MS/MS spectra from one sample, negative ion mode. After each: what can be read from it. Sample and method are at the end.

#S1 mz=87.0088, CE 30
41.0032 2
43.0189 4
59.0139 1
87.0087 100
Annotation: The ion is C3H3O3-. (p = 1.00). Retention time: 3.5 min.
Annotated peaks: 87.0087 C3H3O3- (precursor); 59.0139 C2H3O2- (CO lost); 43.0189 C2H3O- (CO2 lost); 41.0032 C2HO- (CH2O2 lost)

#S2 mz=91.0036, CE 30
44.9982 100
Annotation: The ion is C2H3O4-. (p = 0.97). Retention time: 3.4 min.
Annotated peaks: 44.9982 CHO2- (CH2O2 lost)

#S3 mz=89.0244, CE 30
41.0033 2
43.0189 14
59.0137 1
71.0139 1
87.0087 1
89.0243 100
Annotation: The ion is C3H5O3-. (p = 1.00). Retention time: 3.5 min.
Annotated peaks: 89.0243 C3H5O3- (precursor); 71.0139 C3H3O2- (H2O lost); 59.0137 C2H3O2- (CH2O lost); 43.0189 C2H3O- (CH2O2 lost); 41.0033 C2HO- (CH4O2 lost)

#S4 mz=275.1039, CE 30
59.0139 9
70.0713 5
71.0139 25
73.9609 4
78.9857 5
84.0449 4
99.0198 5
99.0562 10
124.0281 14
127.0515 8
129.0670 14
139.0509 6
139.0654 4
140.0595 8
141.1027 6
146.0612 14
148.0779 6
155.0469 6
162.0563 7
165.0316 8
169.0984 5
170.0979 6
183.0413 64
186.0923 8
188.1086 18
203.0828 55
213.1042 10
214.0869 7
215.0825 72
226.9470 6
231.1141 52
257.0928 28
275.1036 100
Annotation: The ion is C14H15N2O4-. (p = 1.00). Retention time: 3.5 min.
Annotated peaks: 275.1036 C14H15N2O4- (precursor); 257.0928 C14H13N2O3- (H2O lost); 231.1141 C13H15N2O2- (CO2 lost); 215.0825 C12H11N2O2- (C2H4O2 lost); 214.0869 C13H12NO2- (CH3NO2 lost); 213.1042 C13H13N2O- (CH2O3 lost); 203.0828 C11H11N2O2- (C3H4O2 lost); 188.1086 C12H14NO- (C2HNO3 lost); 186.0923 C12H12NO- (C2H3NO3 lost); 183.0413 C7H7N2O4- (C7H8 lost); 170.0979 C12H12N- (C2H3NO4 lost); 162.0563 C9H8NO2- (C5H7NO2 lost); 155.0469 C6H7N2O3- (C8H8O lost); 146.0612 C9H8NO- (C5H7NO3 lost); 140.0595 C6H8N2O2-•; 139.0509 C6H7N2O2- (C8H8O2 lost); 129.0670 C5H9N2O2- (C9H6O2 lost); 127.0515 C5H7N2O2- (C9H8O2 lost); 124.0281 C5H4N2O2-•; 99.0562 C4H7N2O- (C10H8O3 lost); 99.0198 C3H3N2O2- (C11H12O2 lost); 84.0449 C4H6NO- (C10H9NO3 lost); 71.0139 C3H3O2-; 59.0139 C2H3O2-

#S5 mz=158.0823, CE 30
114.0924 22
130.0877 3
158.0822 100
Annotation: C7H12NO3-; most likely C7H13NO3 as [M-H]-. No structure assigned. (p = 0.94). Retention time: 3.6 min.
Candidates for C7H13NO3 [M-H]-, with the chance of each: 2-formamido-3-methylpentanoic acid, CCC(C)C(NC=O)C(=O)O 0.15; 5-formamido-3-methylpentanoic acid, CC(CCNC=O)CC(=O)O 0.06; 2-(2,2-dimethylpropanoylamino)acetic acid, CC(C)(C)C(=O)NCC(=O)O 0.03; none of these 0.76
Annotated peaks: 158.0822 C7H12NO3- (precursor); 130.0877 C6H12NO2- (CO lost); 114.0924 C6H12NO- (CO2 lost)

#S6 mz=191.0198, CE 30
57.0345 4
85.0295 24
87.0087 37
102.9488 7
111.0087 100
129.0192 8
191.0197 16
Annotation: [M-H]- of Citric acid (C6H8O7); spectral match. OC(=O)C(O)(CC(=O)O)CC(=O)O. Retention time: 3.5 min.
Annotated peaks: 191.0197 C6H7O7- (precursor); 129.0192 C5H5O4- (CH2O3 lost); 111.0087 C5H3O3- (CH4O4 lost); 87.0087 C3H3O3- (C3H4O4 lost); 85.0295 C4H5O2- (C2H2O5 lost); 57.0345 C3H5O- (C3H2O6 lost)

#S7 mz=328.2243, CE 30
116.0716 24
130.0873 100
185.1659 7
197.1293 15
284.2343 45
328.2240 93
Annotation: C16H30N3O4-; most likely C16H31N3O4 as [M-H]-. No structure assigned. (p = 1.00). Retention time: 3.5 min.
Candidates for C16H31N3O4 [M-H]-, with the chance of each: Val-Val-Ile, CCC(C)C(NC(=O)C(NC(=O)C(N)C(C)C)C(C)C)C(=O)O 0.10; Val-Val-Leu, CC(C)CC(NC(=O)C(NC(=O)C(N)C(C)C)C(C)C)C(=O)O 0.09; none of these 0.81
Annotated peaks: 328.2240 C16H30N3O4- (precursor); 284.2343 C15H30N3O2- (CO2 lost); 197.1293 C10H17N2O2- (C6H13NO2 lost); 185.1659 C10H21N2O- (C6H9NO3 lost); 130.0873 C6H12NO2- (C10H18N2O2 lost); 116.0716 C5H10NO2-

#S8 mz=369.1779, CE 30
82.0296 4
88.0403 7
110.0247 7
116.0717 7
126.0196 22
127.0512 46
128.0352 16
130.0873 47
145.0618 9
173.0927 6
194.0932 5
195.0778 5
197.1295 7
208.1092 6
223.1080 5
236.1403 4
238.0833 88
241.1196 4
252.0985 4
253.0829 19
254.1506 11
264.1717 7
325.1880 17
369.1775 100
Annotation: The ion is C16H25N4O6-. May be an in-source fragment. (p = 0.99). Retention time: 3.4 min.
Annotated peaks: 369.1775 C16H25N4O6- (precursor); 325.1880 C15H25N4O4- (CO2 lost); 264.1717 C14H22N3O2- (C2H3NO4 lost); 254.1506 C12H20N3O3- (C4H5NO3 lost); 253.0829 C11H13N2O5- (C5H12N2O lost); 252.0985 C11H14N3O4- (C5H11NO2 lost); 241.1196 C11H17N2O4- (C5H8N2O2 lost); 238.0833 C10H12N3O4- (C6H13NO2 lost); 236.1403 C12H18N3O2- (C4H7NO4 lost); 223.1080 C11H15N2O3- (C5H10N2O3 lost); 208.1092 C10H14N3O2- (C6H11NO4 lost); 197.1295 C10H17N2O2- (C6H8N2O4 lost); 195.0778 C9H11N2O3- (C7H14N2O3 lost); 194.0932 C9H12N3O2- (C7H13NO4 lost); 173.0927 C7H13N2O3- (C9H12N2O3 lost); 145.0618 C5H9N2O3-; 130.0873 C6H12NO2-; 128.0352 C5H6NO3-; 127.0512 C5H7N2O2-; 126.0196 C5H4NO3-; 116.0717 C5H10NO2-; 110.0247 C5H4NO2-; 88.0403 C3H6NO2-; 82.0296 C4H4NO-

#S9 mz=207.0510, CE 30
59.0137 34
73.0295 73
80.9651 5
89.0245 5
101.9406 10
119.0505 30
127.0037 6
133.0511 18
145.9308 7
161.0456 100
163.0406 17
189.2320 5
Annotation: The ion is C7H11O7-. (p = 1.00). Retention time: 3.5 min.
Annotated peaks: 161.0456 C6H9O5- (CH2O2 lost); 133.0511 C5H9O4- (C2H2O3 lost); 127.0037 C5H3O4- (C2H8O3 lost); 89.0245 C3H5O3- (C4H6O4 lost); 73.0295 C3H5O2- (C4H6O5 lost); 59.0137 C2H3O2- (C5H8O5 lost)

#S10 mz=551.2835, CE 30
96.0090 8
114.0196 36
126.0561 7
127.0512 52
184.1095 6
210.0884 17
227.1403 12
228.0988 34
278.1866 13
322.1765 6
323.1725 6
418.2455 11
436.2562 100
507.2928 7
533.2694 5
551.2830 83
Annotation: The ion is C25H39N6O8-. (p = 1.00). Retention time: 3.5 min.
Annotated peaks: 551.2830 C25H39N6O8- (precursor); 507.2928 C24H39N6O6- (CO2 lost); 436.2562 C21H34N5O5- (C4H5NO3 lost); 323.1725 C15H23N4O4-; 322.1765 C16H24N3O4-; 278.1866 C15H24N3O2-; 228.0988 C9H14N3O4-; 227.1403 C11H19N2O3-; 210.0884 C9H12N3O3-; 184.1095 C8H14N3O2-; 127.0512 C5H7N2O2-; 126.0561 C6H8NO2-; 114.0196 C4H4NO3-; 96.0090 C4H2NO2-

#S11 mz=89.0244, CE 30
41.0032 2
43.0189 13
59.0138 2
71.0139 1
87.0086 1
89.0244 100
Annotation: The ion is C3H5O3-. (p = 1.00). Retention time: 3.5 min.
Annotated peaks: 89.0244 C3H5O3- (precursor); 71.0139 C3H3O2- (H2O lost); 59.0138 C2H3O2- (CH2O lost); 43.0189 C2H3O- (CH2O2 lost); 41.0032 C2HO- (CH4O2 lost)

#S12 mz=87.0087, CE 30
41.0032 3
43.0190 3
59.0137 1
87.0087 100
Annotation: The ion is C3H3O3-. (p = 1.00). Retention time: 3.5 min.
Annotated peaks: 87.0087 C3H3O3- (precursor); 59.0137 C2H3O2- (CO lost); 43.0190 C2H3O- (CO2 lost); 41.0032 C2HO- (CH2O2 lost)

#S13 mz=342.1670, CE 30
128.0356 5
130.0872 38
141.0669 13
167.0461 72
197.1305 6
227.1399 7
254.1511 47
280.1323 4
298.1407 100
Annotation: C15H24N3O6-; most likely C15H25N3O6 as [M-H]-. No structure assigned. (p = 0.92). Retention time: 3.5 min.
Candidates for C15H25N3O6 [M-H]-, with the chance of each: CCC(C)C(NC(=O)C(NC(=O)C1CCC(=O)N1)C(C)O)C(=O)O (in silico) 0.06; CC(C)CC(NC(=O)C(NC(=O)C1CCC(=O)N1)C(C)O)C(=O)O (in silico) 0.05; none of these 0.89
Annotated peaks: 298.1407 C13H20N3O5- (C2H4O lost); 254.1511 C12H20N3O3- (C3H4O3 lost); 227.1399 C11H19N2O3- (C4H5NO3 lost); 197.1305 C10H17N2O2- (C5H7NO4 lost); 167.0461 C7H7N2O3- (C8H17NO3 lost); 141.0669 C6H9N2O2-; 130.0872 C6H12NO2-; 128.0356 C5H6NO3-

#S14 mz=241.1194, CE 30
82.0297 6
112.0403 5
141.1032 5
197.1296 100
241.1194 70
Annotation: The ion is C11H17N2O4-. May be an in-source fragment. (p = 1.00). Retention time: 3.5 min.
Annotated peaks: 241.1194 C11H17N2O4- (precursor); 197.1296 C10H17N2O2- (CO2 lost); 141.1032 C7H13N2O- (C4H4O3 lost); 112.0403 C5H6NO2- (C6H11NO2 lost); 82.0297 C4H4NO- (C7H13NO3 lost)

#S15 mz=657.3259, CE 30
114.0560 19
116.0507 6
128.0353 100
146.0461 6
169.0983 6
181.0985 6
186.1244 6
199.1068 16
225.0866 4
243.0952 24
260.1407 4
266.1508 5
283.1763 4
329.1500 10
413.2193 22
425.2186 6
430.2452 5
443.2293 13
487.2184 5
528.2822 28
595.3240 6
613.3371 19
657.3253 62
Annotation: The ion is C32H45N6O9-. (p = 0.99). Retention time: 3.5 min.
Annotated peaks: 657.3253 C32H45N6O9- (precursor); 613.3371 C31H45N6O7- (CO2 lost); 595.3240 C31H43N6O6- (CH2O3 lost); 528.2822 C27H38N5O6- (C5H7NO3 lost); 487.2184 C24H31N4O7- (C8H14N2O2 lost); 329.1500 C18H21N2O4-; 283.1763 C12H27O7-; 266.1508 C13H20N3O3-; 260.1407 C14H18N3O2-; 243.0952 C5H15N4O7-; 199.1068 C7H13N5O2-•; 186.1244 C8H16N3O2-; 181.0985 C9H13N2O2-; 169.0983 C8H13N2O2-; 146.0461 C5H8NO4-; 128.0353 C5H6NO3-; 116.0507 C8H6N-; 114.0560 C5H8NO2-

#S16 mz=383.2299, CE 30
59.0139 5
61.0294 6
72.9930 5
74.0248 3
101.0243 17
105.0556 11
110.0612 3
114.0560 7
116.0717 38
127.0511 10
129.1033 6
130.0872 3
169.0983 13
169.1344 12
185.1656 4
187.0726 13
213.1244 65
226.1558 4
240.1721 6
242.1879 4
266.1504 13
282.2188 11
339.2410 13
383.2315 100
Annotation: The ion is C18H31N4O5-. (p = 1.00). Retention time: 3.4 min.
Annotated peaks: 383.2315 C18H31N4O5- (precursor); 339.2410 C17H31N4O3- (CO2 lost); 282.2188 C15H28N3O2- (C3H3NO3 lost); 266.1504 C13H20N3O3- (C5H11NO2 lost); 242.1879 C12H24N3O2- (C6H7NO3 lost); 240.1721 C12H22N3O2- (C6H9NO3 lost); 226.1558 C11H20N3O2- (C7H11NO3 lost); 213.1244 C10H17N2O3- (C8H14N2O2 lost); 187.0726 C7H11N2O4- (C11H20N2O lost); 185.1656 C10H21N2O- (C8H10N2O4 lost); 169.1344 C9H17N2O-; 169.0983 C8H13N2O2-; 130.0872 C6H12NO2-; 129.1033 C6H13N2O-; 127.0511 C5H7N2O2-; 116.0717 C5H10NO2-; 114.0560 C5H8NO2-; 110.0612 C6H8NO-; 105.0556 C4H9O3-; 101.0243 C4H5O3-; 74.0248 C2H4NO2-; 72.9930 C2HO3-; 61.0294 C2H5O2-; 59.0139 C2H3O2-

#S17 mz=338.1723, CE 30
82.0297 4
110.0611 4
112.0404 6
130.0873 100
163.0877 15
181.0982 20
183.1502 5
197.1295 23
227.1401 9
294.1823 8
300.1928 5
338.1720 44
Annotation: C16H24N3O5-; most likely C16H25N3O5 as [M-H]-. No structure assigned. (p = 1.00). Retention time: 3.6 min.
Annotated peaks: 338.1720 C16H24N3O5- (precursor); 294.1823 C15H24N3O3- (CO2 lost); 227.1401 C11H19N2O3- (C5H5NO2 lost); 197.1295 C10H17N2O2- (C6H7NO3 lost); 183.1502 C10H19N2O- (C6H5NO4 lost); 181.0982 C9H13N2O2- (C7H11NO3 lost); 163.0877 C9H11N2O- (C7H13NO4 lost); 130.0873 C6H12NO2-; 112.0404 C5H6NO2-; 110.0611 C6H8NO-; 82.0297 C4H4NO-

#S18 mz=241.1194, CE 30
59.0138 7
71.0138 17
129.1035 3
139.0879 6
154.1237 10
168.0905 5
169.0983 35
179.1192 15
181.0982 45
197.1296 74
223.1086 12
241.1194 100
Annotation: The ion is C11H17N2O4-. May be an in-source fragment. (p = 1.00). Retention time: 3.4 min.
Annotated peaks: 241.1194 C11H17N2O4- (precursor); 223.1086 C11H15N2O3- (H2O lost); 197.1296 C10H17N2O2- (CO2 lost); 181.0982 C9H13N2O2- (C2H4O2 lost); 179.1192 C10H15N2O- (CH2O3 lost); 169.0983 C8H13N2O2- (C3H4O2 lost); 154.1237 C9H16NO- (C2HNO3 lost); 139.0879 C7H11N2O- (C4H6O3 lost); 129.1035 C6H13N2O- (C5H4O3 lost); 71.0138 C3H3O2- (C8H14N2O2 lost); 59.0138 C2H3O2- (C9H14N2O2 lost)

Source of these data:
Sample origin: Lacticaseibacillus casei
MS platform: Thermo Orbitrap Exploris 120
Medium: MRS
Genotype: evolved strain
Dose: 1.5 mM
Time: 2 hours
Treatment: hydrogen peroxide oxidative stress
Method: negative ion mode, reversed phase
Material: bacterial cells
Study: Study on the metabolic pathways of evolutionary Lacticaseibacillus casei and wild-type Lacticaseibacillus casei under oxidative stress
